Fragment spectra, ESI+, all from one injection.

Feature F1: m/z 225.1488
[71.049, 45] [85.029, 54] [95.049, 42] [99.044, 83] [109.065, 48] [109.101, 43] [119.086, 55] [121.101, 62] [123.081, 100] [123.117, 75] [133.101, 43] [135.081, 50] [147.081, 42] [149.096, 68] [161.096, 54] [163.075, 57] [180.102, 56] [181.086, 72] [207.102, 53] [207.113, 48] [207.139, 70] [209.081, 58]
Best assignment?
C13H21O3+; most likely C13H20O3 as [M+H]+. No structure assigned. (p = 0.97). It comes off at 137 s.
Assigned peaks: 71.049: C4H7O+; 85.029: C4H5O2+; 95.049: C6H7O+; 99.044: C5H7O2+; 109.065: C7H9O+; 109.101: C8H13+; 119.086: C9H11+; 121.101: C9H13+; 123.081: C8H11O+; 123.117: C9H15+; 133.101: C10H13+ loss of C3H8O3; 135.081: C9H11O+ loss of C4H10O2; 147.081: C10H11O+ loss of C3H10O2; 149.096: C10H13O+ loss of C3H8O2; 161.096: C11H13O+ loss of C2H8O2; 163.075: C10H11O2+ loss of C3H10O; 181.086: C10H13O3+ loss of C3H8; 207.139: C13H19O2+ loss of H2O

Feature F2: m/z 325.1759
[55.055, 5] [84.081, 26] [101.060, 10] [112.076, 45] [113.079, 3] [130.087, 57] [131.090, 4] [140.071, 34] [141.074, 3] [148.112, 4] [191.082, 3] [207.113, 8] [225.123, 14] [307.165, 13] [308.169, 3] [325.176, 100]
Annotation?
Tentative composition C16H25N2O5+. (p = 0.63). It comes off at 142 s.
Assigned peaks: 55.055: C4H7+; 84.081: C5H10N+; 101.060: C5H9O2+; 112.076: C6H10NO+; 130.087: C6H12NO2+; 140.071: C7H10NO2+; 148.112: C10H14N+; 191.082: C10H11N2O2+; 207.113: C11H15N2O2+; 225.123: C11H17N2O3+; 307.165: C16H23N2O4+ loss of H2O; 325.176: C16H25N2O5+ precursor

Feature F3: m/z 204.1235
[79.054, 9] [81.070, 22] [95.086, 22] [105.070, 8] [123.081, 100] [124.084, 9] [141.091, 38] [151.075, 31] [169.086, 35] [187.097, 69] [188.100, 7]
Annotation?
C9H18NO4+; most likely C9H14O4 as [M+NH4]+. No structure assigned. (p = 0.98). It comes off at 144 s.
Assigned peaks: 79.054: C6H7+; 81.070: C6H9+; 95.086: C7H11+; 105.070: C8H9+ loss of CH9NO4; 123.081: C8H11O+ loss of CH7NO3; 141.091: C8H13O2+ loss of CH5NO2; 151.075: C9H11O2+ loss of 2 H2O + NH3; 169.086: C9H13O3+ loss of H2O + NH3; 187.097: C9H15O4+ loss of NH3

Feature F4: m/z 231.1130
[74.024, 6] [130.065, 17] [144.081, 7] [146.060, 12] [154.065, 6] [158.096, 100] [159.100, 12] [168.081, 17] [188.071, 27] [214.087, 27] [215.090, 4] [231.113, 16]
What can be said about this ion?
Putatively Tetrahydroharman-3-carboxylic acid (C13H14N2O2, [M+H]+): CC1NC(C(=O)O)Cc2c1[nH]c1ccccc21. It comes off at 138 s.
Assigned peaks: 74.024: C2H4NO2+; 130.065: C9H8N+ indolylmethyl (quinolinium); 144.081: C10H10N+ loss of C3H5NO2; 146.060: C9H8NO+ loss of C4H7NO; 154.065: C11H8N+ loss of C2H7NO2; 158.096: C11H12N+ loss of C2H3NO2; 168.081: C12H10N+ loss of CH5NO2; 188.071: C11H10NO2+ loss of C2H5N; 214.087: C13H12NO2+ loss of NH3; 231.113: C13H15N2O2+ precursor

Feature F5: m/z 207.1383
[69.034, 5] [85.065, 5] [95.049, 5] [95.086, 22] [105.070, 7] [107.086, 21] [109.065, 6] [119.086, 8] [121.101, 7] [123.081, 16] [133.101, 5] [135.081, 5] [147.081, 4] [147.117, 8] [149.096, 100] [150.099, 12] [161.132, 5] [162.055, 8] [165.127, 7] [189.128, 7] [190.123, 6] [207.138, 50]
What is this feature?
Composition C13H19O2+; not identified further. (p = 1.00). It comes off at 141 s.
Assigned peaks: 69.034: C4H5O+; 85.065: C5H9O+; 95.049: C6H7O+; 95.086: C7H11+; 105.070: C8H9+; 107.086: C8H11+; 109.065: C7H9O+ loss of C6H10O; 119.086: C9H11+ loss of C4H8O2; 121.101: C9H13+ loss of C4H6O2; 123.081: C8H11O+ loss of C5H8O; 133.101: C10H13+ loss of C3H6O2; 135.081: C9H11O+ loss of C4H8O; 147.081: C10H11O+ loss of C3H8O; 147.117: C11H15+ loss of C2H4O2; 149.096: C10H13O+ loss of C3H6O; 161.132: C12H17+ loss of CH2O2; 165.127: C11H17O+ loss of C2H2O; 189.128: C13H17O+ loss of H2O; 207.138: C13H19O2+ precursor

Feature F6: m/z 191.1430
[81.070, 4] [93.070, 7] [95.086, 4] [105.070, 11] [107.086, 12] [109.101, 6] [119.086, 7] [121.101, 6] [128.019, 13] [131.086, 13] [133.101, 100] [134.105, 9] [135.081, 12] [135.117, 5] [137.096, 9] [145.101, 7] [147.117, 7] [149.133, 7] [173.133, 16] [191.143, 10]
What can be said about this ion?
Composition C13H19O+; not identified further. (p = 1.00). It comes off at 209 s.
Assigned peaks: 81.070: C6H9+; 93.070: C7H9+ loss of C6H10O; 95.086: C7H11+ loss of C6H8O; 105.070: C8H9+ loss of C5H10O; 107.086: C8H11+ loss of C5H8O; 109.101: C8H13+ loss of C5H6O; 119.086: C9H11+ loss of C4H8O; 121.101: C9H13+ loss of C4H6O; 131.086: C10H11+ loss of C3H8O; 133.101: C10H13+ loss of C3H6O; 135.081: C9H11O+ loss of C4H8; 135.117: C10H15+ loss of C3H4O; 137.096: C9H13O+ loss of C4H6; 145.101: C11H13+ loss of C2H6O; 147.117: C11H15+ loss of C2H4O; 149.133: C11H17+ loss of C2H2O; 173.133: C13H17+ loss of H2O; 191.143: C13H19O+ precursor

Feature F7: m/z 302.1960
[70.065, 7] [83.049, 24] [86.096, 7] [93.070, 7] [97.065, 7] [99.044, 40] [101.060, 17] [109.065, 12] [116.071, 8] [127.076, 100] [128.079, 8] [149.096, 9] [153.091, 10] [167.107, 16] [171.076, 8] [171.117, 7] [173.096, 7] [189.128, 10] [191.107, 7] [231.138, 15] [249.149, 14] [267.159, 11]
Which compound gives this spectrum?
C15H28NO5+; most likely C15H24O5 as [M+NH4]+. No structure assigned. (p = 0.96). It comes off at 166 s.
Ranked candidates for C15H24O5 [M+NH4]+: 14-hydroxypentadecane-2,5,8,11-tetrone, CC(=O)CCC(=O)CCC(=O)CCC(=O)CCC(C)O (0.15); something else (0.85)
Assigned peaks: 83.049: C5H7O+; 93.070: C7H9+; 97.065: C6H9O+; 99.044: C5H7O2+; 101.060: C5H9O2+; 109.065: C7H9O+; 127.076: C7H11O2+; 149.096: C10H13O+; 153.091: C9H13O2+; 167.107: C10H15O2+; 171.117: C13H15+; 173.096: C12H13O+; 189.128: C13H17O+; 191.107: C12H15O2+; 231.138: C15H19O2+ loss of H9NO3; 249.149: C15H21O3+ loss of 2 H2O + NH3; 267.159: C15H23O4+ loss of H2O + NH3

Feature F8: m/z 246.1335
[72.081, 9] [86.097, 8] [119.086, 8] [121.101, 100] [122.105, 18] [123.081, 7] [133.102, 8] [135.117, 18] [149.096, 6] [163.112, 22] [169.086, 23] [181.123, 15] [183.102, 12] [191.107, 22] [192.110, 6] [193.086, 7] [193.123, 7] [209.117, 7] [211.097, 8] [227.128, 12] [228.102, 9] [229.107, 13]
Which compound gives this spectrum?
C11H20NO5+; most likely C11H16O5 as [M+NH4]+. No structure assigned. (p = 0.90). It comes off at 154 s.
Assigned peaks: 119.086: C9H11+; 121.101: C9H13+; 123.081: C8H11O+; 133.102: C10H13+; 135.117: C10H15+; 149.096: C10H13O+ loss of CH7NO4; 169.086: C9H13O3+ loss of C2H7NO2; 183.102: C10H15O3+ loss of CH5NO2; 193.086: C11H13O3+ loss of 2 H2O + NH3; 211.097: C11H15O4+ loss of H2O + NH3; 229.107: C11H17O5+ loss of NH3

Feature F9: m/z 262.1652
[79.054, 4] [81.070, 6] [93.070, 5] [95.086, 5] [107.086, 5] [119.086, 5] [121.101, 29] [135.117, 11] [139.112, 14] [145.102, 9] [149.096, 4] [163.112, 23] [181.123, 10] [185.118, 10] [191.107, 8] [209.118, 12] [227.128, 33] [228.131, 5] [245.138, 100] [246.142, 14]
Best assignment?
Composition C12H24NO5+; not identified further. (p = 1.00). It comes off at 185 s.
Assigned peaks: 79.054: C6H7+; 81.070: C6H9+; 93.070: C7H9+; 95.086: C7H11+; 107.086: C8H11+; 119.086: C9H11+; 121.101: C9H13+; 135.117: C10H15+; 139.112: C9H15O+; 145.102: C11H13+; 149.096: C10H13O+; 163.112: C11H15O+ loss of CH9NO4; 181.123: C11H17O2+ loss of CH7NO3; 185.118: C10H17O3+ loss of C2H7NO2; 191.107: C12H15O2+ loss of H9NO3; 209.118: C12H17O3+ loss of 2 H2O + NH3; 227.128: C12H19O4+ loss of H2O + NH3; 245.138: C12H21O5+ loss of NH3

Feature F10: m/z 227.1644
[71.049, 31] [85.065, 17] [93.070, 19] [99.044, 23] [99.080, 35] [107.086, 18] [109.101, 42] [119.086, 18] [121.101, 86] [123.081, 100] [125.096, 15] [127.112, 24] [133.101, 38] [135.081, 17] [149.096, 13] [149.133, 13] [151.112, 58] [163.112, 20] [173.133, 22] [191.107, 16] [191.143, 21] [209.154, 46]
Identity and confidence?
Level 3: related to the [M+H]+ ion of 7-methylidene-10-oxo-4-propan-2-ylundec-5-enoic acid, C=C(C=CC(CCC(=O)O)C(C)C)CCC(C)=O, with -C2H2 (-26.0157 Da). 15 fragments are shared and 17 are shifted. So [M+H]+ of C13H22O3. The formula is firmer than the structure. It comes off at 160 s.
Assigned peaks: 71.049: C4H7O+; 85.065: C5H9O+; 93.070: C7H9+; 99.044: C5H7O2+; 107.086: C8H11+; 109.101: C8H13+; 119.086: C9H11+; 121.101: C9H13+; 123.081: C8H11O+; 127.112: C8H15O+; 133.101: C10H13+ loss of C3H10O3; 149.096: C10H13O+ loss of C3H10O2; 149.133: C11H17+ loss of C2H6O3; 151.112: C10H15O+ loss of C3H8O2; 163.112: C11H15O+ loss of C2H8O2; 173.133: C13H17+ loss of 3 H2O; 191.143: C13H19O+ loss of 2 H2O; 209.154: C13H21O2+ loss of H2O

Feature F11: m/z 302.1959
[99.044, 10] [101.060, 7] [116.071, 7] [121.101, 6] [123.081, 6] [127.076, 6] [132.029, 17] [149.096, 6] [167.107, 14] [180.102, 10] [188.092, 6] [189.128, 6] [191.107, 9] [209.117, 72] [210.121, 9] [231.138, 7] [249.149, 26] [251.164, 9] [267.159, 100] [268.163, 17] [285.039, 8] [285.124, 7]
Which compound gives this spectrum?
C15H28NO5+; most likely C15H24O5 as [M+NH4]+. No structure assigned. (p = 0.96). It comes off at 177 s.
Assigned peaks: 99.044: C5H7O2+; 101.060: C5H9O2+; 121.101: C9H13+; 123.081: C8H11O+; 127.076: C7H11O2+; 149.096: C10H13O+; 167.107: C10H15O2+; 188.092: C8H14NO4+; 189.128: C13H17O+; 191.107: C12H15O2+; 209.117: C12H17O3+ loss of C3H11NO2; 231.138: C15H19O2+ loss of H9NO3; 249.149: C15H21O3+ loss of 2 H2O + NH3; 267.159: C15H23O4+ loss of H2O + NH3

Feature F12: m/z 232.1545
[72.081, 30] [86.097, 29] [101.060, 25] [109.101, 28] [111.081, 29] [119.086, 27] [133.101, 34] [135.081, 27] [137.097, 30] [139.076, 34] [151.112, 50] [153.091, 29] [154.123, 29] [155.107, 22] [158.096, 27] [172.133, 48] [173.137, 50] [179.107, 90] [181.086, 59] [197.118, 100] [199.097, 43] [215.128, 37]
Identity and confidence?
Composition C11H22NO4+; not identified further. (p = 1.00). It comes off at 144 s.
Assigned peaks: 101.060: C5H9O2+; 109.101: C8H13+; 111.081: C7H11O+; 119.086: C9H11+; 133.101: C10H13+ loss of CH9NO4; 135.081: C9H11O+ loss of C2H11NO3; 137.097: C9H13O+ loss of C2H9NO3; 139.076: C8H11O2+ loss of C3H11NO2; 151.112: C10H15O+ loss of CH7NO3; 153.091: C9H13O2+ loss of C2H9NO2; 154.123: C9H16NO+ loss of C2H6O3; 155.107: C9H15O2+ loss of C2H7NO2; 172.133: C9H18NO2+ loss of C2H4O2; 179.107: C11H15O2+ loss of 2 H2O + NH3; 197.118: C11H17O3+ loss of H2O + NH3; 215.128: C11H19O4+ loss of NH3

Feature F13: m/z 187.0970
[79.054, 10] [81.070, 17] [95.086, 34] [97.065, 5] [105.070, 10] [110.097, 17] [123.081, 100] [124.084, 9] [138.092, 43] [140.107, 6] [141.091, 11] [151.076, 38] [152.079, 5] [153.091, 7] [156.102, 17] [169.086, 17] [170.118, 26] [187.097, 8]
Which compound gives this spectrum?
C9H15O4+; most likely C9H14O4 as [M+H]+. No structure assigned. (p = 0.93). It comes off at 136 s.
Assigned peaks: 79.054: C6H7+; 81.070: C6H9+; 95.086: C7H11+ loss of C2H4O4; 97.065: C6H9O+ loss of C3H6O3; 105.070: C8H9+ loss of CH6O4; 123.081: C8H11O+ loss of CH2O2 + H2O; 141.091: C8H13O2+ loss of CH2O2; 151.076: C9H11O2+ loss of 2 H2O; 169.086: C9H13O3+ loss of H2O; 187.097: C9H15O4+ precursor

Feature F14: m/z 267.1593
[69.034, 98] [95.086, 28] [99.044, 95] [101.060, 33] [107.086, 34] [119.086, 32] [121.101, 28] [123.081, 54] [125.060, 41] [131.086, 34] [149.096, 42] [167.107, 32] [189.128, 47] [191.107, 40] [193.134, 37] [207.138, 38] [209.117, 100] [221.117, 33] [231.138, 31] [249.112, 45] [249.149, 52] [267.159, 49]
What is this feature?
Composition C15H23O4+; not identified further. (p = 1.00). It comes off at 187 s.
Assigned peaks: 69.034: C4H5O+; 95.086: C7H11+; 99.044: C5H7O2+; 101.060: C5H9O2+; 107.086: C8H11+; 119.086: C9H11+; 121.101: C9H13+; 123.081: C8H11O+; 125.060: C7H9O2+; 131.086: C10H11+; 149.096: C10H13O+; 167.107: C10H15O2+; 189.128: C13H17O+ loss of C2H6O3; 191.107: C12H15O2+ loss of C3H8O2; 207.138: C13H19O2+ loss of C2H4O2; 209.117: C12H17O3+ loss of C3H6O; 221.117: C13H17O3+ loss of C2H6O; 231.138: C15H19O2+ loss of 2 H2O; 249.149: C15H21O3+ loss of H2O; 267.159: C15H23O4+ precursor

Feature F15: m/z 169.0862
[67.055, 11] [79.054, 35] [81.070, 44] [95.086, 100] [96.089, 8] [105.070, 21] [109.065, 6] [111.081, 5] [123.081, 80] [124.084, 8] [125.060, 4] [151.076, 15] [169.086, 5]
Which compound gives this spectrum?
Composition C9H13O3+; not identified further. (p = 1.00). It comes off at 144 s.
Assigned peaks: 67.055: C5H7+; 79.054: C6H7+ loss of C3H6O3; 81.070: C6H9+ loss of C3H4O3; 95.086: C7H11+ loss of C2H2O3; 105.070: C8H9+ loss of CH2O2 + H2O; 109.065: C7H9O+ loss of C2H4O2; 111.081: C7H11O+ loss of C2H2O2; 123.081: C8H11O+ loss of CH2O2; 125.060: C7H9O2+ loss of C2H4O; 151.076: C9H11O2+ loss of H2O; 169.086: C9H13O3+ precursor

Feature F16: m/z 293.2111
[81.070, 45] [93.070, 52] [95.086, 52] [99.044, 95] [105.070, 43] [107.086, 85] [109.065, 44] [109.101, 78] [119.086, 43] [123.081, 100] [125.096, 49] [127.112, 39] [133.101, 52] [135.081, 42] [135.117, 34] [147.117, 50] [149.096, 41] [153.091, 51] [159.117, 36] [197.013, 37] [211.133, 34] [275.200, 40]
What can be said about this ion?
Composition C18H29O3+; not identified further. (p = 1.00). It comes off at 192 s.
Assigned peaks: 81.070: C6H9+; 93.070: C7H9+; 95.086: C7H11+; 99.044: C5H7O2+; 105.070: C8H9+; 107.086: C8H11+; 109.065: C7H9O+; 109.101: C8H13+; 119.086: C9H11+; 123.081: C8H11O+; 125.096: C8H13O+; 127.112: C8H15O+; 133.101: C10H13+; 135.081: C9H11O+; 135.117: C10H15+; 147.117: C11H15+; 149.096: C10H13O+; 153.091: C9H13O2+; 159.117: C12H15+; 211.133: C12H19O3+ loss of C6H10; 275.200: C18H27O2+ loss of H2O

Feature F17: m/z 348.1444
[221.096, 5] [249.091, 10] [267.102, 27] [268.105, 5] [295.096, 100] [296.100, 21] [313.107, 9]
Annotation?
Composition C18H22NO6+; not identified further. (p = 0.99). It comes off at 189 s.
Assigned peaks: 221.096: C16H13O+; 249.091: C17H13O2+ loss of CH9NO4; 267.102: C17H15O3+ loss of CH7NO3; 295.096: C18H15O4+ loss of 2 H2O + NH3; 313.107: C18H17O5+ loss of H2O + NH3

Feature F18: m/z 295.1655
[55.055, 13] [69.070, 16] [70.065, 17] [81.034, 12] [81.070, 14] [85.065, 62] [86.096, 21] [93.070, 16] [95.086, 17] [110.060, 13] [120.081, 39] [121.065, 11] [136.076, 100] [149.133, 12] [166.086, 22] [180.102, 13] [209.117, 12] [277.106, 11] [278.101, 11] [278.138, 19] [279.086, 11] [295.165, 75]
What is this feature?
C15H23N2O4+; most likely C15H22N2O4 as [M+H]+. No structure assigned. (p = 0.82). It comes off at 148 s.
Assigned peaks: 55.055: C4H7+; 69.070: C5H9+; 70.065: C4H8N+; 81.034: C5H5O+; 81.070: C6H9+; 85.065: C5H9O+; 86.096: C5H12N+; 93.070: C7H9+; 95.086: C7H11+; 110.060: C6H8NO+; 120.081: C8H10N+; 121.065: C8H9O+; 136.076: C8H10NO+; 149.133: C11H17+; 166.086: C9H12NO2+; 180.102: C10H14NO2+; 209.117: C12H17O3+ loss of C3H6N2O; 278.138: C15H20NO4+ loss of NH3; 295.165: C15H23N2O4+ precursor

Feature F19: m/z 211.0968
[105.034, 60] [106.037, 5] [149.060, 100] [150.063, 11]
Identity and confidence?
C11H15O4+; most likely C11H14O4 as [M+H]+. No structure assigned. (p = 1.00). It comes off at 195 s.
Ranked candidates for C11H14O4 [M+H]+: 2-(2-Hydroxyethoxy)ethyl benzoate, O=C(OCCOCCO)c1ccccc1 (0.60); something else (0.40)
Assigned peaks: 105.034: C7H5O+; 149.060: C9H9O2+ loss of C2H6O2

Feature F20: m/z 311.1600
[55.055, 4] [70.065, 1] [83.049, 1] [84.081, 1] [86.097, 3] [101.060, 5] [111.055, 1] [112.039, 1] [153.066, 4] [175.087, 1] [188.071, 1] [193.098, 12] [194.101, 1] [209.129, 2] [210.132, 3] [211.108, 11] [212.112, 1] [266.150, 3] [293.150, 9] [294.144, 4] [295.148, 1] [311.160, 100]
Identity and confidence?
Tentative composition C15H23N2O5+. (p = 0.68). It comes off at 137 s.
Ranked candidates for C15H22N2O5 [M+H]+: 5-[[3-(4-carboxybutoxy)-2-pyridinyl]amino]pentanoic acid, O=C(O)CCCCNc1ncccc1OCCCCC(=O)O (0.31); O=C(O)CCCCN(CCCCC(=O)O)c1ncccc1O (in silico) (0.03); something else (0.66)
Assigned peaks: 55.055: C4H7+; 70.065: C4H8N+; 83.049: C5H7O+; 84.081: C5H10N+; 86.097: C5H12N+; 101.060: C5H9O2+; 111.055: C5H7N2O+; 112.039: C5H6NO2+; 153.066: C7H9N2O2+; 175.087: C10H11N2O+; 193.098: C10H13N2O2+; 209.129: C11H17N2O2+; 211.108: C10H15N2O3+; 293.150: C15H21N2O4+ loss of H2O; 311.160: C15H23N2O5+ precursor

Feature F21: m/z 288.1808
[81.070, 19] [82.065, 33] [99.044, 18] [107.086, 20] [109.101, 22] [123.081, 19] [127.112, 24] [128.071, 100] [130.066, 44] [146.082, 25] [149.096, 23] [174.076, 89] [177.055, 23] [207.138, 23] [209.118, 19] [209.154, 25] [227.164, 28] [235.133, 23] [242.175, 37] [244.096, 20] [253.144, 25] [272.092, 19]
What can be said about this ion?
C14H26NO5+; most likely C14H25NO5 as [M+H]+. No structure assigned. (p = 0.90). It comes off at 177 s.
Assigned peaks: 81.070: C6H9+; 82.065: C5H8N+; 99.044: C5H7O2+; 107.086: C8H11+; 109.101: C8H13+; 123.081: C8H11O+; 127.112: C8H15O+; 128.071: C6H10NO2+; 130.066: C9H8N+; 146.082: C6H12NO3+; 149.096: C10H13O+; 174.076: C7H12NO4+; 207.138: C13H19O2+ loss of CH7NO3; 209.118: C12H17O3+ loss of C2H9NO2; 209.154: C13H21O2+ loss of CH5NO3; 227.164: C13H23O3+ loss of CH3NO2; 235.133: C14H19O3+ loss of 2 H2O + NH3; 242.175: C13H24NO3+ loss of CH2O2; 253.144: C14H21O4+ loss of H2O + NH3

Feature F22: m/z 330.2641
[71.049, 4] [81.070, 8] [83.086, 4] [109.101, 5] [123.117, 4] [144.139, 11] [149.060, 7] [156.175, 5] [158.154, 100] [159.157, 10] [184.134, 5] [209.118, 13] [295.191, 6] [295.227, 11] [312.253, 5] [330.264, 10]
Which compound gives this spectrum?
C18H36NO4+; most likely C18H35NO4 as [M+H]+. No structure assigned. (p = 0.83). It comes off at 221 s.
Assigned peaks: 71.049: C4H7O+; 81.070: C6H9+; 83.086: C6H11+; 109.101: C8H13+; 123.117: C9H15+; 144.139: C8H18NO+; 149.060: C9H9O2+; 156.175: C10H22N+; 158.154: C9H20NO+; 184.134: C10H18NO2+; 295.227: C18H31O3+ loss of H2O + NH3; 312.253: C18H34NO3+ loss of H2O; 330.264: C18H36NO4+ precursor

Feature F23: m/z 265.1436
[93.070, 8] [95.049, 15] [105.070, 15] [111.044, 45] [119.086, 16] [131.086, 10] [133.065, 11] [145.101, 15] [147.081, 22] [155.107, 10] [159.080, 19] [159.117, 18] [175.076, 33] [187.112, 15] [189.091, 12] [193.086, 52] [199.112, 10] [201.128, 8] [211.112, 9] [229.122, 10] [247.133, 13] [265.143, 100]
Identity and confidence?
Composition C15H21O4+; not identified further. (p = 1.00). It comes off at 147 s.
Assigned peaks: 93.070: C7H9+; 95.049: C6H7O+; 105.070: C8H9+; 111.044: C6H7O2+; 119.086: C9H11+; 131.086: C10H11+; 133.065: C9H9O+; 145.101: C11H13+; 147.081: C10H11O+; 155.107: C9H15O2+; 159.080: C11H11O+; 159.117: C12H15+; 175.076: C11H11O2+ loss of C4H10O2; 187.112: C13H15O+ loss of C2H6O3; 189.091: C12H13O2+ loss of C3H8O2; 193.086: C11H13O3+ loss of C4H8O; 199.112: C14H15O+ loss of CH6O3; 201.128: C14H17O+ loss of CH2O2 + H2O; 211.112: C15H15O+ loss of 3 H2O; 229.122: C15H17O2+ loss of 2 H2O; 247.133: C15H19O3+ loss of H2O; 265.143: C15H21O4+ precursor

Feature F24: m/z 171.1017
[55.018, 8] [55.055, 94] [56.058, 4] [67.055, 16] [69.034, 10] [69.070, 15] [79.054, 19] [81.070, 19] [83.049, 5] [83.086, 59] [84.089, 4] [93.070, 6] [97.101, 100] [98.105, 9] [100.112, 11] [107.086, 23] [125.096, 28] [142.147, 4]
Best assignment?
Composition C9H15O3+; not identified further. (p = 1.00). It comes off at 182 s.
Assigned peaks: 55.018: C3H3O+; 55.055: C4H7+; 67.055: C5H7+; 69.034: C4H5O+; 69.070: C5H9+; 79.054: C6H7+ loss of C3H8O3; 81.070: C6H9+ loss of C3H6O3; 83.049: C5H7O+ loss of C4H8O2; 83.086: C6H11+ loss of C3H4O3; 93.070: C7H9+ loss of C2H6O3; 97.101: C7H13+ loss of C2H2O3; 107.086: C8H11+ loss of CH2O2 + H2O; 125.096: C8H13O+ loss of CH2O2

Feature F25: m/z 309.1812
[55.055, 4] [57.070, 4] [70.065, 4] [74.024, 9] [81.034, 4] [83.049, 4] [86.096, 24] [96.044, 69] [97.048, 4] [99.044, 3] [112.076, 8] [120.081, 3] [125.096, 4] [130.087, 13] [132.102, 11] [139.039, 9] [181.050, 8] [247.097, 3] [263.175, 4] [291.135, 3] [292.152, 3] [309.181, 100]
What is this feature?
Tentative composition C16H25N2O4+. (p = 0.71). It comes off at 154 s.
Assigned peaks: 55.055: C4H7+; 57.070: C4H9+; 70.065: C4H8N+; 74.024: C2H4NO2+; 81.034: C5H5O+; 83.049: C5H7O+; 86.096: C5H12N+; 96.044: C5H6NO+; 99.044: C5H7O2+; 112.076: C6H10NO+; 120.081: C8H10N+; 125.096: C8H13O+; 130.087: C6H12NO2+; 132.102: C6H14NO2+; 139.039: C7H7O3+; 181.050: C9H9O4+; 263.175: C15H23N2O2+ loss of CH2O2; 309.181: C16H25N2O4+ precursor

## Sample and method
Organism or sample type: Homo sapiens
Instrument: Q Exactive
Study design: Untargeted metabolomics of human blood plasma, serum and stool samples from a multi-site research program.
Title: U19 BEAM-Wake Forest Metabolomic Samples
